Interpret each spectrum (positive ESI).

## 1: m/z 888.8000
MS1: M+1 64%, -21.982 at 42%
95.0852 -- 100.0 C7H11+
589.5198 -- 98.9
81.0698 -- 81.5 C6H9+
591.5359 -- 62.3
83.0852 -- 60.6 C6H11+
109.1009 -- 57.1 C8H13+
67.0542 -- 51.7 C5H7+
121.1010 -- 50.4 C9H13+
69.0699 -- 49.3 C5H9+
97.1010 -- 45.1 C7H13+
ID: Level 3: TG 53:3 | C56H102O6 | [M+NH4]+. Retention 1558 s. Collision energy 30.

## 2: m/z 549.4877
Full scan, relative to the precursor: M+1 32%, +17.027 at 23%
57.0699 -- 100.0 C4H9+
71.0854 -- 85.2 C5H11+
95.0852 -- 79.7 C7H11+
549.4847 -- 73.8 precursor
81.0698 -- 63.8 C6H9+
83.0852 -- 59.3 C6H11+
69.0698 -- 51.1 C5H9+
109.1009 -- 49.3 C8H13+
85.1009 -- 49.2 C6H13+
97.1009 -- 39.9 C7H13+
ID: Composition C35H65O4+; not identified further. Class: Glycerolipids. Retention 1552 s. Collision energy 30.

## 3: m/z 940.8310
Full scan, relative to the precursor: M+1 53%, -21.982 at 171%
95.0854 -- 100.0 C7H11+
603.5356 -- 92.0
81.0698 -- 73.4 C6H9+
641.5491 -- 67.8 C42H73O4+
67.0542 -- 61.9 C5H7+
109.1010 -- 60.8 C8H13+
83.0854 -- 54.2 C6H11+
339.2906 -- 53.8 C24H37N+•
69.0698 -- 50.2 C5H9+
135.1162 -- 48.7 C10H15+
ID: Composition C60H110NO6+; not identified further. Class: Glycerolipids. Retention 1561 s. Collision energy 30.

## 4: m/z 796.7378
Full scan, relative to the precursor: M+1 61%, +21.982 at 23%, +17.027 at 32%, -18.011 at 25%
523.4694 -- 100.0 C33H63O4+
551.5010 -- 43.6 C35H67O4+
537.4875 -- 35.3 C34H65O4+
71.0853 -- 20.3 C5H11+
95.0853 -- 19.6 C7H11+
57.0699 -- 17.1 C4H9+
85.1010 -- 15.1 C6H13+
81.0699 -- 12.3 C6H9+
109.1009 -- 11.2 C8H13+
239.2362 -- 9.7 C16H31O+
ID: [M+NH4]+ of TG 46:0, C49H94O6 (rule-based lipid annotation). Retention 1548 s. Collision energy 30.

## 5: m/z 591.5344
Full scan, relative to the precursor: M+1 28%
591.5361 -- 100.0 precursor
95.0855 -- 95.9 C7H11+
81.0696 -- 69.1 C6H9+
57.0702 -- 57.0 C4H9+
71.0855 -- 56.1 C5H11+
92.0104 -- 54.4
83.0856 -- 51.1 C6H11+
67.0544 -- 47.0 C5H7+
69.0700 -- 44.8 C5H9+
85.1011 -- 37.9 C6H13+
ID: Composition C38H71O4+; not identified further. Class: Glycerolipids. Retention 1558 s. Collision energy 30.

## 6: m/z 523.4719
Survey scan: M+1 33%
57.0699 -- 100.0 C4H9+
71.0855 -- 94.4 C5H11+
85.1010 -- 63.2 C6H13+
523.4696 -- 43.2 precursor
95.0852 -- 37.7 C7H11+
81.0698 -- 24.4 C6H9+
83.0851 -- 20.6 C6H11+
109.1007 -- 20.6 C8H13+
57.0336 -- 19.5 C3H5O+
69.0698 -- 17.3 C5H9+
ID: Composition C33H63O4+; not identified further. Class: Glycerolipids. Retention 1557 s. Collision energy 30.

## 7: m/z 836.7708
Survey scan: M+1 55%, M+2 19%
563.5027 -- 100.0 C36H67O4+
549.4858 -- 72.9 C35H65O4+
95.0852 -- 65.6 C7H11+
565.5185 -- 62.5 C36H69O4+
81.0698 -- 56.2 C6H9+
109.1008 -- 48.0 C8H13+
71.0853 -- 41.4 C5H11+
83.0853 -- 37.7 C6H11+
97.1010 -- 37.5 C7H13+
69.0698 -- 30.3 C5H9+
ID: Lipid: TG 49:1 (C52H98O6, [M+NH4]+). Retention 1546 s. Collision energy 30.

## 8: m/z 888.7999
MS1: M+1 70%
589.5199 -- 100.0
603.5317 -- 51.4 C39H71O4+
95.0853 -- 49.6 C7H11+
81.0698 -- 40.2 C6H9+
69.0698 -- 37.0 C5H9+
83.0852 -- 33.6 C6H11+
121.1010 -- 33.4 C9H13+
97.1009 -- 32.5 C7H13+
109.1009 -- 32.1 C8H13+
135.1167 -- 26.0 C10H15+
ID: Lipid: TG 53:3 (C56H102O6, [M+NH4]+). Retention 1552 s. Collision energy 30.

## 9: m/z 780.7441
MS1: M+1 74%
57.0701 -- 100.0 C4H9+
71.0853 -- 88.8 C5H11+
85.1011 -- 71.0 C6H13+
92.0095 -- 65.4
83.0853 -- 44.7 C6H11+
97.1011 -- 41.6 C7H13+
69.0699 -- 41.4 C5H9+
57.0338 -- 35.7 C3H5O+
95.0858 -- 25.0 C7H11+
535.5074 -- 22.6 C35H67O3+
ID: Ion C49H98NO5+, likely [M+NH4]+ of C49H94O5; structure open. Class: Glycerolipids. Retention 1555 s. Collision energy 30.

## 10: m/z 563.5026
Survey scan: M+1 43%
95.0853 -- 100.0 C7H11+
563.5029 -- 92.8 precursor
57.0699 -- 75.2 C4H9+
81.0698 -- 74.3 C6H9+
69.0698 -- 62.5 C5H9+
71.0854 -- 57.8 C5H11+
83.0852 -- 56.4 C6H11+
97.1009 -- 48.5 C7H13+
109.1009 -- 47.5 C8H13+
67.0542 -- 45.8 C5H7+
ID: Composition C36H67O4+; not identified further. Class: Glycerolipids. Retention 1546 s. Collision energy 30.

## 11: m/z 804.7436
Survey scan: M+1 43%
547.4688 -- 100.0 C35H63O4+
81.0699 -- 42.1 C6H9+
121.1007 -- 37.5 C9H13+
95.0851 -- 32.3 C7H11+
83.0851 -- 32.0 C6H11+
69.0697 -- 29.9 C5H9+
135.1167 -- 29.0 C10H15+
109.1009 -- 27.3 C8H13+
97.1009 -- 24.9 C7H13+
549.4932 -- 22.8
ID: Ion formula probably C51H98NO5+. Retention 1544 s. Collision energy 30.

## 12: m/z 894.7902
71.0855 -- 100.0 C5H11+
102.1275 -- 88.2 C6H16N+
85.1010 -- 74.5 C6H13+
549.5235 -- 41.2 C36H69O3+
74.0962 -- 41.2 C4H12N+
69.0697 -- 38.3 C5H9+
92.0095 -- 33.1
83.0852 -- 31.1 C6H11+
81.0698 -- 29.7 C6H9+
95.0854 -- 29.7 C7H11+
ID: Composition C58H104NO5+; not identified further. This ion alone may not settle the call. Retention 1548 s. Collision energy 30.

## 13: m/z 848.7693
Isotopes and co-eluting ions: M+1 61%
575.5023 -- 100.0 C37H67O4+
95.0853 -- 74.6 C7H11+
551.5011 -- 69.1 C35H67O4+
81.0696 -- 64.6 C6H9+
549.4859 -- 54.3 C35H65O4+
109.1009 -- 52.9 C8H13+
71.0853 -- 49.4 C5H11+
83.0852 -- 44.6 C6H11+
577.5176 -- 41.6 C37H69O4+
85.1009 -- 39.3 C6H13+
ID: Lipid: TG 50:2 (C53H98O6, [M+NH4]+). Retention 1544 s. Collision energy 30.

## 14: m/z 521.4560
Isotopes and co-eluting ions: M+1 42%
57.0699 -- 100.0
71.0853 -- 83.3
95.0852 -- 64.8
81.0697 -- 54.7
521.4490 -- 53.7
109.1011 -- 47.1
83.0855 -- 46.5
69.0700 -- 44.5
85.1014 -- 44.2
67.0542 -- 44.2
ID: No confident match or formula. Retention 1545 s. Collision energy 30.

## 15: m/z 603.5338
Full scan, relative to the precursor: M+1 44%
95.0854 -- 100.0 C7H11+
69.0696 -- 91.5 C5H9+
83.0853 -- 76.8 C6H11+
603.5311 -- 75.2 precursor
81.0698 -- 69.1 C6H9+
97.1009 -- 60.7 C7H13+
121.1008 -- 50.6 C9H13+
67.0541 -- 45.4 C5H7+
55.0544 -- 39.0 C4H7+
109.1003 -- 39.0 C8H13+
ID: Ion C39H71O4+, likely [M+H-H2O]+ of C39H72O5; structure open. Class: Glycerolipids. Retention 1546 s. Collision energy 30.

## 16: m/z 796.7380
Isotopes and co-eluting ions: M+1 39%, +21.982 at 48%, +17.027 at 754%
523.4695 -- 100.0 C33H63O4+
551.4998 -- 38.3
537.4879 -- 37.3 C34H65O4+
95.0851 -- 29.3 C7H11+
57.0700 -- 25.0 C4H9+
71.0852 -- 21.9 C5H11+
85.1010 -- 20.5 C6H13+
81.0695 -- 16.8 C6H9+
109.1009 -- 15.3 C8H13+
123.1166 -- 14.4 C9H15+
ID: Level 3: TG 46:0 | C49H94O6 | [M+NH4]+. Retention 1557 s. Collision energy 30.

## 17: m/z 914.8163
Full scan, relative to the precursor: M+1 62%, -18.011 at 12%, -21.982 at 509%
95.0853 -- 100.0 C7H11+
615.5320 -- 85.6 C40H71O4+
81.0698 -- 80.6 C6H9+
109.1009 -- 54.1 C8H13+
69.0698 -- 53.6 C5H9+
121.1004 -- 46.5 C9H13+
67.0542 -- 45.7 C5H7+
83.0850 -- 45.3 C6H11+
603.5286 -- 42.3
97.1008 -- 41.7 C7H13+
ID: Ion formula probably C58H108NO6+. Retention 1556 s. Collision energy 30.

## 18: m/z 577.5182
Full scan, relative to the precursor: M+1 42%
577.5172 -- 100.0 precursor
95.0853 -- 97.0 C7H11+
57.0699 -- 82.9 C4H9+
81.0696 -- 76.4 C6H9+
83.0852 -- 68.6 C6H11+
109.1010 -- 65.7 C8H13+
71.0854 -- 62.1 C5H11+
69.0696 -- 60.7 C5H9+
85.1010 -- 44.2 C6H13+
97.1011 -- 44.1 C7H13+
ID: Composition C37H69O4+; not identified further. Class: Glycerolipids. Retention 1548 s. Collision energy 30.

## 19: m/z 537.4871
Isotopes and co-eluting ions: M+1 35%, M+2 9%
57.0699 -- 100.0 C4H9+
71.0855 -- 83.5 C5H11+
95.0852 -- 68.8 C7H11+
537.4871 -- 68.1 precursor
85.1010 -- 58.0 C6H13+
81.0698 -- 44.4 C6H9+
109.1009 -- 37.6 C8H13+
83.0852 -- 30.1 C6H11+
69.0698 -- 27.0 C5H9+
67.0542 -- 20.5 C5H7+
ID: Composition C34H65O4+; not identified further. Class: Glycerolipids. Retention 1553 s. Collision energy 30.

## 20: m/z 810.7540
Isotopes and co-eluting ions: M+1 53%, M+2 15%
539.4915 -- 100.0
57.0699 -- 81.6 C4H9+
538.4935 -- 80.8
71.0855 -- 71.7 C5H11+
95.0852 -- 70.7 C7H11+
81.0700 -- 55.1 C6H9+
85.1009 -- 45.5 C6H13+
109.1011 -- 41.4 C8H13+
553.5103 -- 41.2
552.5073 -- 40.4
ID: Composition C50H100NO6+; not identified further. Class: Glycerolipids. Retention 1545 s. Collision energy 30.

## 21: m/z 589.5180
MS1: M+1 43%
95.0853 -- 100.0 C7H11+
69.0698 -- 84.4 C5H9+
589.5208 -- 83.1 precursor
83.0852 -- 78.8 C6H11+
81.0698 -- 76.1 C6H9+
121.1007 -- 55.6 C9H13+
97.1010 -- 53.5 C7H13+
135.1161 -- 52.1 C10H15+
109.1009 -- 50.3 C8H13+
55.0543 -- 47.2 C4H7+
ID: Composition C38H69O4+; not identified further. Class: Glycerolipids. Retention 1551 s. Collision energy 30.

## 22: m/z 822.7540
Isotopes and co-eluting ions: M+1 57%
549.4889 -- 100.0
551.5002 -- 70.6 C35H67O4+
71.0853 -- 49.4 C5H11+
95.0853 -- 48.6 C7H11+
81.0697 -- 38.7 C6H9+
57.0699 -- 36.9 C4H9+
83.0854 -- 33.3 C6H11+
109.1011 -- 29.7 C8H13+
85.1010 -- 29.1 C6H13+
69.0698 -- 24.0 C5H9+
ID: Level 3: TG 48:1 | C51H96O6 | [M+NH4]+. Retention 1546 s. Collision energy 30.

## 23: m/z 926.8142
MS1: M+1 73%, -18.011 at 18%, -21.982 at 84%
605.5497 -- 100.0 C39H73O4+
95.0852 -- 91.0 C7H11+
119.0851 -- 70.9 C9H11+
81.0699 -- 69.9 C6H9+
133.1012 -- 68.1 C10H13+
67.0542 -- 67.6 C5H7+
203.1791 -- 54.7 C15H23+
71.0854 -- 52.1 C5H11+
91.0540 -- 51.0 C7H7+
83.0853 -- 50.6 C6H11+
ID: Composition C59H108NO6+; not identified further. Class: Glycerolipids. Retention 1560 s. Collision energy 30.

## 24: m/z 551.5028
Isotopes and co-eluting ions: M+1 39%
57.0699 -- 100.0 C4H9+
71.0855 -- 91.7 C5H11+
551.5013 -- 86.5 precursor
95.0852 -- 76.2 C7H11+
85.1010 -- 65.2 C6H13+
109.1009 -- 51.1 C8H13+
81.0698 -- 47.6 C6H9+
83.0852 -- 36.5 C6H11+
69.0698 -- 27.6 C5H9+
97.1009 -- 26.1 C7H13+
ID: Composition C35H67O4+; not identified further. Class: Glycerolipids. Retention 1559 s. Collision energy 30.

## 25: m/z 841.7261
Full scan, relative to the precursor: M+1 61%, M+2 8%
841.7193 -- 100.0 precursor
95.0852 -- 27.9 C7H11+
585.4821 -- 27.2 C36H66NaO4+
563.4990 -- 26.1 C34H68NaO4+
71.0854 -- 24.6 C5H11+
81.0698 -- 24.2 C6H9+
559.4718 -- 21.2 C36H63O4+
83.0853 -- 20.4 C6H11+
109.1010 -- 20.1 C8H13+
92.0096 -- 17.7
ID: Ion C52H98NaO6+, likely [M+Na]+ of C52H98O6; structure open. Class: Glycerolipids. Retention 1549 s. Collision energy 30.

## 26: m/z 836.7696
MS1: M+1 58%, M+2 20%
563.5028 -- 100.0 C36H67O4+
95.0853 -- 80.0 C7H11+
71.0855 -- 56.2 C5H11+
81.0698 -- 54.6 C6H9+
565.5186 -- 49.0 C36H69O4+
83.0853 -- 47.9 C6H11+
549.4866 -- 47.3 C35H65O4+
109.1010 -- 40.4 C8H13+
85.1011 -- 38.1 C6H13+
69.0698 -- 36.3 C5H9+
ID: triacylglycerol; TG 49:1; C52H98O6; [M+NH4]+. Retention 1559 s. Collision energy 30.

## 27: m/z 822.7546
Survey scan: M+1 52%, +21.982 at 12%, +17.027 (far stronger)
95.0853 -- 100.0 C7H11+
549.4893 -- 90.0
71.0853 -- 81.3 C5H11+
57.0700 -- 78.3 C4H9+
83.0853 -- 69.8 C6H11+
81.0696 -- 68.8 C6H9+
85.1011 -- 55.5 C6H13+
109.1011 -- 55.4 C8H13+
69.0698 -- 50.6 C5H9+
551.5005 -- 48.1 C35H67O4+
ID: Lipid: TG 48:1 (C51H96O6, [M+NH4]+). Retention 1553 s. Collision energy 30.

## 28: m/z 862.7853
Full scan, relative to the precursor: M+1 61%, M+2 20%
563.5027 -- 100.0 C36H67O4+
95.0853 -- 44.8 C7H11+
81.0698 -- 38.5 C6H9+
589.5198 -- 33.2
577.5177 -- 31.9 C37H69O4+
83.0852 -- 30.2 C6H11+
109.1009 -- 29.6 C8H13+
603.5316 -- 28.1 C39H71O4+
69.0698 -- 28.0 C5H9+
97.1010 -- 24.5 C7H13+
ID: [M+NH4]+ of TG 51:2, C54H100O6 (rule-based lipid annotation). Retention 1546 s. Collision energy 30.

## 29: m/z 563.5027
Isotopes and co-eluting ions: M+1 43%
57.0699 -- 100.0 C4H9+
563.5021 -- 83.6 precursor
95.0853 -- 81.2 C7H11+
71.0854 -- 77.4 C5H11+
81.0698 -- 67.6 C6H9+
83.0853 -- 57.0 C6H11+
85.1010 -- 55.1 C6H13+
69.0698 -- 48.7 C5H9+
109.1009 -- 48.1 C8H13+
97.1010 -- 43.8 C7H13+
ID: Composition C36H67O4+; not identified further. Class: Glycerolipids. Retention 1560 s. Collision energy 30.

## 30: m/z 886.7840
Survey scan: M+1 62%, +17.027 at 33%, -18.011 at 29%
565.5193 -- 100.0 C36H69O4+
203.1791 -- 62.4 C15H23+
95.0853 -- 55.8 C7H11+
91.0539 -- 43.5 C7H7+
71.0854 -- 43.1 C5H11+
81.0697 -- 37.8 C6H9+
109.1009 -- 37.5 C8H13+
119.0854 -- 34.4 C9H11+
85.1009 -- 33.8 C6H13+
269.2256 -- 32.8 C20H29+
ID: Composition C56H104NO6+; not identified further. Class: Glycerolipids. Retention 1550 s. Collision energy 30.

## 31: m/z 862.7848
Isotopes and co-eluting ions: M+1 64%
95.0853 -- 100.0 C7H11+
563.5032 -- 85.9 C36H67O4+
81.0698 -- 80.7 C6H9+
591.5356 -- 67.7
589.5202 -- 67.2
575.5018 -- 65.6 C37H67O4+
577.5175 -- 65.5 C37H69O4+
83.0853 -- 56.2 C6H11+
121.1006 -- 49.8 C9H13+
109.1011 -- 47.6 C8H13+
ID: [M+NH4]+ of TG 51:2, C54H100O6 (rule-based lipid annotation). Retention 1559 s. Collision energy 30.

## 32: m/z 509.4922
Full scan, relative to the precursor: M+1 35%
57.0699 -- 100.0 C4H9+
71.0855 -- 94.9 C5H11+
85.1010 -- 59.5 C6H13+
57.0335 -- 34.4 C3H5O+
95.0853 -- 10.3 C7H11+
69.0696 -- 7.7 C5H9+
92.0104 -- 6.8
81.0697 -- 5.2 C6H9+
93.0363 -- 5.0
123.1164 -- 4.5 C9H15+
ID: Ion formula probably C33H65O3+. Retention 1558 s. Collision energy 30.

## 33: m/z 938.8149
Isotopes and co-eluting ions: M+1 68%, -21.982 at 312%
74.0960 -- 100.0
591.5323 -- 84.2 C38H71O4+
95.0853 -- 78.1 C7H11+
81.0698 -- 70.7 C6H9+
97.1011 -- 66.5 C7H13+
131.0850 -- 49.8 C10H11+
71.0855 -- 48.1 C5H11+
121.1006 -- 46.1 C9H13+
67.0540 -- 44.7 C5H7+
83.0855 -- 40.8 C6H11+
ID: Composition C60H108NO6+; not identified further. Class: Glycerolipids. Retention 1547 s. Collision energy 30.

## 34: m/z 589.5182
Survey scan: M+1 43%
95.0853 -- 100.0 C7H11+
589.5182 -- 83.6 precursor
81.0696 -- 83.3 C6H9+
69.0698 -- 80.6 C5H9+
83.0852 -- 69.5 C6H11+
121.1007 -- 56.7 C9H13+
67.0540 -- 49.8 C5H7+
135.1165 -- 45.0 C10H15+
97.1011 -- 42.7 C7H13+
109.1015 -- 36.1 C8H13+
ID: Composition C38H69O4+; not identified further. Class: Glycerolipids. Retention 1544 s. Collision energy 30.

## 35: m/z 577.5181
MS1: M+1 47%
95.0852 -- 100.0 C7H11+
577.5162 -- 89.6 precursor
57.0699 -- 73.8 C4H9+
81.0698 -- 67.4 C6H9+
71.0855 -- 62.0 C5H11+
83.0852 -- 60.7 C6H11+
109.1008 -- 54.3 C8H13+
69.0698 -- 52.9 C5H9+
97.1010 -- 48.7 C7H13+
85.1009 -- 43.9 C6H13+
ID: Composition C37H69O4+; not identified further. Class: Glycerolipids. Retention 1555 s. Collision energy 30.

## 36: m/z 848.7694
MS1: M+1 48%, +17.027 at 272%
575.5025 -- 100.0 C37H67O4+
95.0852 -- 91.1 C7H11+
551.5013 -- 67.7 C35H67O4+
81.0698 -- 67.3 C6H9+
549.4865 -- 57.7 C35H65O4+
577.5178 -- 55.4 C37H69O4+
109.1008 -- 50.9 C8H13+
71.0854 -- 49.1 C5H11+
83.0853 -- 43.8 C6H11+
97.1009 -- 40.8 C7H13+
ID: triacylglycerol; TG 50:2; C53H98O6; [M+NH4]+. Retention 1551 s. Collision energy 30.

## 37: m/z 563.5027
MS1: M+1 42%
95.0853 -- 100.0 C7H11+
563.5020 -- 91.3 precursor
81.0697 -- 68.1 C6H9+
57.0699 -- 64.3 C4H9+
71.0855 -- 62.5 C5H11+
83.0852 -- 58.3 C6H11+
69.0698 -- 55.8 C5H9+
109.1009 -- 46.8 C8H13+
97.1010 -- 45.3 C7H13+
85.1009 -- 40.9 C6H13+
ID: Composition C36H67O4+; not identified further. Class: Glycerolipids. Retention 1553 s. Collision energy 30.

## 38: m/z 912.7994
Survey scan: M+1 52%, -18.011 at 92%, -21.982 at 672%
95.0854 -- 100.0 C7H11+
81.0695 -- 82.1 C6H9+
565.5135 -- 73.2
109.1012 -- 71.9 C8H13+
67.0541 -- 68.8 C5H7+
71.0851 -- 58.1 C5H11+
119.0853 -- 56.8 C9H11+
85.1012 -- 55.2 C6H13+
83.0854 -- 53.0 C6H11+
133.1012 -- 46.4 C10H13+
ID: Composition C58H106NO6+; not identified further. Class: Glycerolipids. Retention 1549 s. Collision energy 30.

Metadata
Sample origin: Mus musculus
MS platform: Thermo Q Exactive Orbitrap
Run details: material: differentiated adipocytes (cultured cells); time: 96 h; strain: 3T3-L1; treatment: odd-chain fatty acid mix (FA 15:0, FA 17:0); genotype: wild type; dose: 100 uM
Title: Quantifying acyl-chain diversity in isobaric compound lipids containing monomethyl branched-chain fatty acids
